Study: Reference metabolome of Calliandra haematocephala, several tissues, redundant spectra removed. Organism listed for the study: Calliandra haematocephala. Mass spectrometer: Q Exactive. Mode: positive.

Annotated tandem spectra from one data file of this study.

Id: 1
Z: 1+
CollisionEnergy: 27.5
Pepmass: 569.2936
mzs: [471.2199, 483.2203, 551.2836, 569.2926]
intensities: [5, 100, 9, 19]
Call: Ion C27H46NaO11+, likely [M+Na]+ of C27H46O11; structure open. Estimated probability 0.99.
Peak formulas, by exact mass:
- 569.2926 precursor
- 551.2836 C27H44NaO10+ (H2O lost)
- 483.2203 C22H36NaO10+ (C5H10O lost)
- 471.2199 C21H36NaO10+ (C6H10O lost)

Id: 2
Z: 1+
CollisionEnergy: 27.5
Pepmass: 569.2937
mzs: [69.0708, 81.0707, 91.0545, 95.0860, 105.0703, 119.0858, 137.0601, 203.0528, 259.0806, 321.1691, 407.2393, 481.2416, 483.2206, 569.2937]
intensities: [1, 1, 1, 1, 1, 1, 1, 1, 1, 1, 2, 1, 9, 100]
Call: Ion C27H46NaO11+, likely [M+Na]+ of C27H46O11; structure open. Estimated probability 0.98.
Peak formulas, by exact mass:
- 569.2937 precursor
- 483.2206 C22H36NaO10+ (C5H10O lost)
- 481.2416 C23H38NaO9+ (C4H8O2 lost)
- 321.1691 C18H25O5+
- 259.0806 C11H15O7+
- 203.0528 C6H12NaO6+
- 137.0601 C8H9O2+
- 119.0858 C9H11+
- 105.0703 C8H9+
- 95.0860 C7H11+
- 91.0545 C7H7+
- 81.0707 C6H9+
- 69.0708 C5H9+

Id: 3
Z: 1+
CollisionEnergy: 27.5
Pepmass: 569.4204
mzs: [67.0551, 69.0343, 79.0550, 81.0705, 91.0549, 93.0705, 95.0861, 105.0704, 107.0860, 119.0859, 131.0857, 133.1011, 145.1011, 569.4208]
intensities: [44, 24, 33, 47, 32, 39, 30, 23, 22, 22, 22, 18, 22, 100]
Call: Composition C36H57O5+; not identified further. Estimated probability 0.94.
Peak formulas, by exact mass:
- 569.4208 precursor
- 145.1011 C11H13+
- 133.1011 C10H13+
- 131.0857 C10H11+
- 119.0859 C9H11+
- 107.0860 C8H11+
- 105.0704 C8H9+
- 95.0861 C7H11+
- 93.0705 C7H9+
- 91.0549 C7H7+
- 81.0705 C6H9+
- 79.0550 C6H7+
- 69.0343 C4H5O+
- 67.0551 C5H7+

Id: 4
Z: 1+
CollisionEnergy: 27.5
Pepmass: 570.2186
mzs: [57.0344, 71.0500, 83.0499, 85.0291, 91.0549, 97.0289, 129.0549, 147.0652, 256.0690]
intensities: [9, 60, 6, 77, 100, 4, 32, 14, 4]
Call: Ion C26H36NO13+, likely [M+NH4]+ of C26H32O13; structure open. Estimated probability 0.99.
Peak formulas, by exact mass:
- 147.0652 C6H11O4+
- 129.0549 C6H9O3+
- 97.0289 C5H5O2+
- 91.0549 C7H7+
- 85.0291 C4H5O2+
- 83.0499 C5H7O+
- 71.0500 C4H7O+
- 57.0344 C3H5O+
Ranked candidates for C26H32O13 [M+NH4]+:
- benzyl 2-neohesperidosyloxy-6-hydroxybenzoate, CC1OC(OC2C(Oc3cccc(O)c3C(=O)OCc3ccccc3)OC(CO)C(O)C2O)C(O)C(O)C1O, p=0.07
- CC1OC(OCC2OC(Oc3ccc(C(=O)OCc4ccccc4)c(O)c3)C(O)C(O)C2O)C(O)C(O)C1O (in silico), p=0.04
- CC1OC(OC2C(O)C(CO)OC(Oc3cccc(O)c3C(=O)OCc3ccccc3)C2O)C(O)C(O)C1O, p=0.03
- CC1OC(OCC2OC(Oc3ccc(O)cc3C(=O)OCc3ccccc3)C(O)C(O)C2O)C(O)C(O)C1O (in silico), p=0.03
- not listed, p=0.83

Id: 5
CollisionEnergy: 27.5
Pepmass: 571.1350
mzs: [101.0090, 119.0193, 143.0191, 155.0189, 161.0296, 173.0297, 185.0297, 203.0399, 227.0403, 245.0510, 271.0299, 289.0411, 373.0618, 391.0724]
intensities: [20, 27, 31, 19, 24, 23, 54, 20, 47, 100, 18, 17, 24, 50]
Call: Unassigned.

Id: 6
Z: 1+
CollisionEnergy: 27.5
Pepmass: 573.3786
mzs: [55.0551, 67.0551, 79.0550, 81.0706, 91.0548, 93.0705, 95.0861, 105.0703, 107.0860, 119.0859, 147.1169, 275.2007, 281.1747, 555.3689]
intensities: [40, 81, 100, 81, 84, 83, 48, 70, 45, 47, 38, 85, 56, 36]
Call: Composition C34H53O7+; not identified further. Estimated probability 0.95.
Peak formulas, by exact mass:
- 555.3689 C34H51O6+ (H2O lost)
- 281.1747 C16H25O4+
- 275.2007 C18H27O2+
- 147.1169 C11H15+
- 119.0859 C9H11+
- 107.0860 C8H11+
- 105.0703 C8H9+
- 95.0861 C7H11+
- 93.0705 C7H9+
- 91.0548 C7H7+
- 81.0706 C6H9+
- 79.0550 C6H7+
- 67.0551 C5H7+
- 55.0551 C4H7+

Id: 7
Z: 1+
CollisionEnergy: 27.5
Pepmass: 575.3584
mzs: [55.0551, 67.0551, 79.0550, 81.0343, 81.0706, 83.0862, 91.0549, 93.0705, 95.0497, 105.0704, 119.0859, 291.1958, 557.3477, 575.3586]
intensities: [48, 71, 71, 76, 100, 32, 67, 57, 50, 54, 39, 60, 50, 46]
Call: Composition C33H51O8+; not identified further. Estimated probability 0.93.
Peak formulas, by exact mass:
- 575.3586 precursor
- 557.3477 C33H49O7+ (H2O lost)
- 291.1958 C18H27O3+
- 119.0859 C9H11+
- 105.0704 C8H9+
- 95.0497 C6H7O+
- 93.0705 C7H9+
- 91.0549 C7H7+
- 83.0862 C6H11+
- 81.0706 C6H9+
- 81.0343 C5H5O+
- 79.0550 C6H7+
- 67.0551 C5H7+
- 55.0551 C4H7+

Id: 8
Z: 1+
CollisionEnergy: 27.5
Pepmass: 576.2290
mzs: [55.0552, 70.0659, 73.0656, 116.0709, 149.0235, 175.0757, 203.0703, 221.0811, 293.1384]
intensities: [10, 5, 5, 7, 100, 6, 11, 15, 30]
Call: Ion C25H38NO14+, likely [M+NH4]+ of C25H34O14; structure open. Estimated probability 0.96.
Peak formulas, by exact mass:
- 293.1384 C16H21O5+
- 221.0811 C12H13O4+
- 203.0703 C12H11O3+
- 175.0757 C11H11O2+
- 149.0235 C8H5O3+
- 73.0656 C4H9O+
- 55.0552 C4H7+

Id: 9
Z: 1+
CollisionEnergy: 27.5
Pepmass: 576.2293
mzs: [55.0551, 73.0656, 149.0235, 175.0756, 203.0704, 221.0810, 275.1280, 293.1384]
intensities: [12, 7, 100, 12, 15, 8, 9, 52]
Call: Ion C25H38NO14+, likely [M+NH4]+ of C25H34O14; structure open. Estimated probability 0.96.
Peak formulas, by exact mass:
- 293.1384 C16H21O5+
- 275.1280 C16H19O4+
- 221.0810 C12H13O4+
- 203.0704 C12H11O3+
- 175.0756 C11H11O2+
- 149.0235 C8H5O3+
- 73.0656 C4H9O+
- 55.0551 C4H7+

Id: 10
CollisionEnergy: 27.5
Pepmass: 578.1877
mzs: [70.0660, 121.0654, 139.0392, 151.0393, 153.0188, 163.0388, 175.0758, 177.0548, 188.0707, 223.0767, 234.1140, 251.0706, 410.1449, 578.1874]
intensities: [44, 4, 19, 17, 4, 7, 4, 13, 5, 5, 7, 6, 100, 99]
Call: No annotation.

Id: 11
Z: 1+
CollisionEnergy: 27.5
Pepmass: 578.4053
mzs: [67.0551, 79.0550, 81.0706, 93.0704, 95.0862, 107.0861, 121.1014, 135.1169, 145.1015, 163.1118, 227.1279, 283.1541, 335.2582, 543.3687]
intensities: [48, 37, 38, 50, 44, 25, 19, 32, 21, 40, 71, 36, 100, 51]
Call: Ion C33H56NO7+, likely [M+NH4]+ of C33H52O7; structure open. Estimated probability 0.98.
Peak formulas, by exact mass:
- 543.3687 C33H51O6+ (H2O + NH3 lost)
- 335.2582 C21H35O3+
- 283.1541 C15H23O5+
- 227.1279 C12H19O4+
- 163.1118 C11H15O+
- 145.1015 C11H13+
- 135.1169 C10H15+
- 121.1014 C9H13+
- 107.0861 C8H11+
- 95.0862 C7H11+
- 93.0704 C7H9+
- 81.0706 C6H9+
- 79.0550 C6H7+
- 67.0551 C5H7+

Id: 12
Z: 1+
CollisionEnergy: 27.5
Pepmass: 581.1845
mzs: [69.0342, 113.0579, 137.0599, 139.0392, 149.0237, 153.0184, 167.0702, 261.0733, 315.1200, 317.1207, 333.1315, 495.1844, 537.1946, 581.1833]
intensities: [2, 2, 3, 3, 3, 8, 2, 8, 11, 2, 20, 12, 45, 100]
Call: Ion C25H34NaO14+, likely [M+Na]+ of C25H34O14; structure open. Estimated probability 0.94.
Peak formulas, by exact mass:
- 581.1833 precursor
- 537.1946 C24H34NaO12+ (CO2 lost)
- 495.1844 C22H32NaO11+ (C3H2O3 lost)
- 333.1315 C16H22NaO6+
- 317.1207 C12H22NaO8+
- 315.1200 C16H20NaO5+
- 261.0733 C12H14NaO5+
- 167.0702 C9H11O3+
- 153.0184 C7H5O4+
- 149.0237 C8H5O3+
- 139.0392 C7H7O3+
- 137.0599 C8H9O2+
- 113.0579 C4H10NaO2+
- 69.0342 C4H5O+

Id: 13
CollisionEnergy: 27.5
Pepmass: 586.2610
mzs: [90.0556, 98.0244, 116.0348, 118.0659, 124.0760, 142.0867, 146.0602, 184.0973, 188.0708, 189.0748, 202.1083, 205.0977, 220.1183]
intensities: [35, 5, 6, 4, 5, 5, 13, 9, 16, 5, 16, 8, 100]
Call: Unassigned.

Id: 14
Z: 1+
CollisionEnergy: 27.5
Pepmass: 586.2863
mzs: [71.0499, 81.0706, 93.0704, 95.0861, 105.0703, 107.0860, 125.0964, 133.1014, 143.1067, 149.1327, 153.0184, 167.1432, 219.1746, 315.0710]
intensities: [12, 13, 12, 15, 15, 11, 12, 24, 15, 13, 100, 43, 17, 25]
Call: Ion C28H44NO12+, likely [M+NH4]+ of C28H40O12; structure open. Estimated probability 0.99.
Peak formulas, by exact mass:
- 315.0710 C13H15O9+
- 219.1746 C15H23O+
- 167.1432 C11H19O+
- 153.0184 C7H5O4+
- 149.1327 C11H17+
- 143.1067 C8H15O2+
- 133.1014 C10H13+
- 125.0964 C8H13O+
- 107.0860 C8H11+
- 105.0703 C8H9+
- 95.0861 C7H11+
- 93.0704 C7H9+
- 81.0706 C6H9+
- 71.0499 C4H7O+

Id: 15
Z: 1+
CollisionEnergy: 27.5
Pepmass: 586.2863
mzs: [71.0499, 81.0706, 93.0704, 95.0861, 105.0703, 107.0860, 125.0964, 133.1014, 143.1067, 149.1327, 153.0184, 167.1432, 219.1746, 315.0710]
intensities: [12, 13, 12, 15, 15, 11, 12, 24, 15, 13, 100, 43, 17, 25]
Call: Ion C28H44NO12+, likely [M+NH4]+ of C28H40O12; structure open. Estimated probability 0.99.
Peak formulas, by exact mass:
- 315.0710 C13H15O9+
- 219.1746 C15H23O+
- 167.1432 C11H19O+
- 153.0184 C7H5O4+
- 149.1327 C11H17+
- 143.1067 C8H15O2+
- 133.1014 C10H13+
- 125.0964 C8H13O+
- 107.0860 C8H11+
- 105.0703 C8H9+
- 95.0861 C7H11+
- 93.0704 C7H9+
- 81.0706 C6H9+
- 71.0499 C4H7O+

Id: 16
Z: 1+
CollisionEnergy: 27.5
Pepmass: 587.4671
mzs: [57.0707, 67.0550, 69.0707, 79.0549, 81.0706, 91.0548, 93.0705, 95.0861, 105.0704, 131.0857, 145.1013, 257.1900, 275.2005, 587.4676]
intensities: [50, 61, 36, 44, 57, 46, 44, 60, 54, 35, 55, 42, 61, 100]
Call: Composition C37H63O5+; not identified further. Estimated probability 0.95.
Peak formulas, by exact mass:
- 587.4676 precursor
- 275.2005 C18H27O2+
- 257.1900 C18H25O+
- 145.1013 C11H13+
- 131.0857 C10H11+
- 105.0704 C8H9+
- 95.0861 C7H11+
- 93.0705 C7H9+
- 91.0548 C7H7+
- 81.0706 C6H9+
- 79.0549 C6H7+
- 69.0707 C5H9+
- 67.0550 C5H7+
- 57.0707 C4H9+

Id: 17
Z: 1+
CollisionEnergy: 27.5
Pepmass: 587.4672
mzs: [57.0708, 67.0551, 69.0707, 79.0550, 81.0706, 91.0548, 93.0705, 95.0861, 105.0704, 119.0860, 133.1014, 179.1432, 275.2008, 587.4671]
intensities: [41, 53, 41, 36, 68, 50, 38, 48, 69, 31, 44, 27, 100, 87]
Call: Composition C37H63O5+; not identified further. Estimated probability 0.95.
Peak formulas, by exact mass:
- 587.4671 precursor
- 275.2008 C18H27O2+
- 179.1432 C12H19O+
- 133.1014 C10H13+
- 119.0860 C9H11+
- 105.0704 C8H9+
- 95.0861 C7H11+
- 93.0705 C7H9+
- 91.0548 C7H7+
- 81.0706 C6H9+
- 79.0550 C6H7+
- 69.0707 C5H9+
- 67.0551 C5H7+
- 57.0708 C4H9+

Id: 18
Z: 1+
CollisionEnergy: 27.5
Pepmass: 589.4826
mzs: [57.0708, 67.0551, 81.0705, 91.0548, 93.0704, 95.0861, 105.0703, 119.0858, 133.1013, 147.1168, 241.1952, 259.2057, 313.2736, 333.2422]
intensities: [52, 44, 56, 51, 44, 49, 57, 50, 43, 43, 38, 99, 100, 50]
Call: Ion C37H65O5+, likely [M+H]+ of C37H64O5; structure open. Class: Glycerolipids. Estimated probability 0.92.
Peak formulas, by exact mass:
- 333.2422 C21H33O3+
- 313.2736 C19H37O3+
- 259.2057 C18H27O+
- 241.1952 C18H25+
- 147.1168 C11H15+
- 133.1013 C10H13+
- 119.0858 C9H11+
- 105.0703 C8H9+
- 95.0861 C7H11+
- 93.0704 C7H9+
- 91.0548 C7H7+
- 81.0705 C6H9+
- 67.0551 C5H7+
- 57.0708 C4H9+

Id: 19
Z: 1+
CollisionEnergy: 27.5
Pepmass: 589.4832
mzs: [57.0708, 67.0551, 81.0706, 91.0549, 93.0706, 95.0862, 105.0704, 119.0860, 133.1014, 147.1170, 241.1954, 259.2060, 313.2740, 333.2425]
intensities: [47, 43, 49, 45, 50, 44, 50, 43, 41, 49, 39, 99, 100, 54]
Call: Ion C37H65O5+, likely [M+H]+ of C37H64O5; structure open. Estimated probability 0.92.
Peak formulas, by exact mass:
- 333.2425 C21H33O3+
- 313.2740 C19H37O3+
- 259.2060 C18H27O+
- 241.1954 C18H25+
- 147.1170 C11H15+
- 133.1014 C10H13+
- 119.0860 C9H11+
- 105.0704 C8H9+
- 95.0862 C7H11+
- 93.0706 C7H9+
- 91.0549 C7H7+
- 81.0706 C6H9+
- 67.0551 C5H7+
- 57.0708 C4H9+

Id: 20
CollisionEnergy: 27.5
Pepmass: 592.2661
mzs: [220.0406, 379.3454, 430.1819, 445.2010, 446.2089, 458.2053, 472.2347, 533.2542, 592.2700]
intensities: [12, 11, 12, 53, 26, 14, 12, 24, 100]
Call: Unassigned.

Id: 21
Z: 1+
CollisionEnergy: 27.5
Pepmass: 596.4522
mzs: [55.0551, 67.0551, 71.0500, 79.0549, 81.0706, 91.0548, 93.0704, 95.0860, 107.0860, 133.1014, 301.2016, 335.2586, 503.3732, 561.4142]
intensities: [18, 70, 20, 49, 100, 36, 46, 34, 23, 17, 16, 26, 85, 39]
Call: Ion C34H62NO7+, likely [M+NH4]+ of C34H58O7; structure open. Estimated probability 0.91.
Peak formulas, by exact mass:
- 561.4142 C34H57O6+ (H2O + NH3 lost)
- 503.3732 C31H51O5+ (C3H11NO2 lost)
- 335.2586 C21H35O3+
- 301.2016 C16H29O5+
- 133.1014 C10H13+
- 107.0860 C8H11+
- 95.0860 C7H11+
- 93.0704 C7H9+
- 91.0548 C7H7+
- 81.0706 C6H9+
- 79.0549 C6H7+
- 71.0500 C4H7O+
- 67.0551 C5H7+
- 55.0551 C4H7+

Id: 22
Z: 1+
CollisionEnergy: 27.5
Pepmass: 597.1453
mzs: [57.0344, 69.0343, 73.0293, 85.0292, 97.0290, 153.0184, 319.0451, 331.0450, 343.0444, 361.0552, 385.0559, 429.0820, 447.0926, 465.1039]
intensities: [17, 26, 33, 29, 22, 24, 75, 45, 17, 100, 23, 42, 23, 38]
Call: Composition C26H29O16+; not identified further. Class: Flavonoids. Estimated probability 1.00.
Peak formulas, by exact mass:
- 465.1039 C21H21O12+ (C5H8O4 lost)
- 447.0926 C21H19O11+ (C5H10O5 lost)
- 429.0820 C21H17O10+ (C5H12O6 lost)
- 385.0559 C19H13O9+
- 361.0552 C17H13O9+
- 343.0444 C17H11O8+
- 331.0450 C16H11O8+
- 319.0451 C15H11O8+
- 153.0184 C7H5O4+
- 97.0290 C5H5O2+
- 85.0292 C4H5O2+
- 73.0293 C3H5O2+
- 69.0343 C4H5O+
- 57.0344 C3H5O+

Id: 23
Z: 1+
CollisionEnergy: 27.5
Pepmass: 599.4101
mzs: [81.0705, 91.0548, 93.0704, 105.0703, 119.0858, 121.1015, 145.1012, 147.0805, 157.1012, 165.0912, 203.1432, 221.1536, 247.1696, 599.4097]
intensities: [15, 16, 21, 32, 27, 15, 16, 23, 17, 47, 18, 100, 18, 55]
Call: Composition C40H55O4+; not identified further. Class: Prenol lipids. Estimated probability 0.96.
Peak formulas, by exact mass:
- 599.4097 precursor
- 247.1696 C16H23O2+
- 221.1536 C14H21O2+
- 203.1432 C14H19O+
- 165.0912 C10H13O2+
- 157.1012 C12H13+
- 147.0805 C10H11O+
- 145.1012 C11H13+
- 121.1015 C9H13+
- 119.0858 C9H11+
- 105.0703 C8H9+
- 93.0704 C7H9+
- 91.0548 C7H7+
- 81.0705 C6H9+

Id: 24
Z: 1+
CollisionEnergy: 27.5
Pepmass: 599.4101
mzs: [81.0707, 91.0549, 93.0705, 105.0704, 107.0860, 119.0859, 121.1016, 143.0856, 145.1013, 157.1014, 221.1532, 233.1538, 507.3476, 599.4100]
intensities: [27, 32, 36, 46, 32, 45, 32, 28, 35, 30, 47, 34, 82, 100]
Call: Composition C40H55O4+; not identified further. Class: Prenol lipids. Estimated probability 0.96.
Peak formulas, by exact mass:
- 599.4100 precursor
- 507.3476 C33H47O4+ (C7H8 lost)
- 233.1538 C15H21O2+
- 221.1532 C14H21O2+
- 157.1014 C12H13+
- 145.1013 C11H13+
- 143.0856 C11H11+
- 121.1016 C9H13+
- 119.0859 C9H11+
- 107.0860 C8H11+
- 105.0704 C8H9+
- 93.0705 C7H9+
- 91.0549 C7H7+
- 81.0707 C6H9+

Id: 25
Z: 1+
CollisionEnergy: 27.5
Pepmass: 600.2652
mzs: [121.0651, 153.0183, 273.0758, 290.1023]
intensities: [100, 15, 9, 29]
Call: Ion formula probably C28H42NO13+. Estimated probability 0.86.
Peak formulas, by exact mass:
- 290.1023 C15H16NO5+
- 273.0758 C15H13O5+
- 153.0183 C7H5O4+
- 121.0651 C8H9O+

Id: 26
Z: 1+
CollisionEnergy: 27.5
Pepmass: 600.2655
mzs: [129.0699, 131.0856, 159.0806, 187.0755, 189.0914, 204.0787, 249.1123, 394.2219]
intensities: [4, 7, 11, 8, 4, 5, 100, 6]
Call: Ion C28H42NO13+, likely [M+NH4]+ of C28H38O13; structure open. Estimated probability 0.99.
Peak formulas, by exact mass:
- 394.2219 C21H32NO6+
- 249.1123 C14H17O4+
- 189.0914 C12H13O2+
- 187.0755 C12H11O2+
- 159.0806 C11H11O+
- 131.0856 C10H11+
- 129.0699 C10H9+
Ranked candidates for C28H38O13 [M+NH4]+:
- Lyoniresinol 9'-glucoside, COc1cc(C2c3c(cc(OC)c(O)c3OC)CC(CO)C2COC2OC(CO)C(O)C(O)C2O)cc(OC)c1O, p=0.26
- Lyoniresinol 9-glucoside, COc1cc(C2c3c(cc(OC)c(O)c3OC)CC(COC3OC(CO)C(O)C(O)C3O)C2CO)cc(OC)c1O, p=0.07
- not listed, p=0.67

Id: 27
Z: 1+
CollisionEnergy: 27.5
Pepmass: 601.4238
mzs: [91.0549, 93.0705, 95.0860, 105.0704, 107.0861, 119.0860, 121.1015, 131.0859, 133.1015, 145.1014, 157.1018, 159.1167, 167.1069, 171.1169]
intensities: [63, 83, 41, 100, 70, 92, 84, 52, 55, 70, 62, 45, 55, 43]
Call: Composition C40H57O4+; not identified further. Class: Prenol lipids. Estimated probability 0.99.
Peak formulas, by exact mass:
- 171.1169 C13H15+
- 167.1069 C10H15O2+
- 159.1167 C12H15+
- 157.1018 C12H13+
- 145.1014 C11H13+
- 133.1015 C10H13+
- 131.0859 C10H11+
- 121.1015 C9H13+
- 119.0860 C9H11+
- 107.0861 C8H11+
- 105.0704 C8H9+
- 95.0860 C7H11+
- 93.0705 C7H9+
- 91.0549 C7H7+

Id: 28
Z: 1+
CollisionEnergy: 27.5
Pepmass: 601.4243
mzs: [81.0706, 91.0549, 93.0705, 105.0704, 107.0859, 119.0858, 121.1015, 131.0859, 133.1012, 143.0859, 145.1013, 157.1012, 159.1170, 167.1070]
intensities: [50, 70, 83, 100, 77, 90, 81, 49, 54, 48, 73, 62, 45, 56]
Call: Composition C40H57O4+; not identified further. Estimated probability 0.99.
Peak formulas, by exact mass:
- 167.1070 C10H15O2+
- 159.1170 C12H15+
- 157.1012 C12H13+
- 145.1013 C11H13+
- 143.0859 C11H11+
- 133.1012 C10H13+
- 131.0859 C10H11+
- 121.1015 C9H13+
- 119.0858 C9H11+
- 107.0859 C8H11+
- 105.0704 C8H9+
- 93.0705 C7H9+
- 91.0549 C7H7+
- 81.0706 C6H9+

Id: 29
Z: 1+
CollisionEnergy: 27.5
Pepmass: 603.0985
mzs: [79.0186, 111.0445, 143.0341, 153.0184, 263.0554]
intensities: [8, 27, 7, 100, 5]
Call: Composition C27H23O16+; not identified further. Estimated probability 0.99.
Peak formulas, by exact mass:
- 263.0554 C13H11O6+
- 153.0184 C7H5O4+
- 143.0341 C6H7O4+
- 111.0445 C6H7O2+
- 79.0186 C5H3O+

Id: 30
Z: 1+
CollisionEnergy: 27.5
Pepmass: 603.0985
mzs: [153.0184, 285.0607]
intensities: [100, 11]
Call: Composition C27H23O16+; not identified further. Estimated probability 0.99.
Peak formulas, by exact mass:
- 285.0607 C12H13O8+
- 153.0184 C7H5O4+
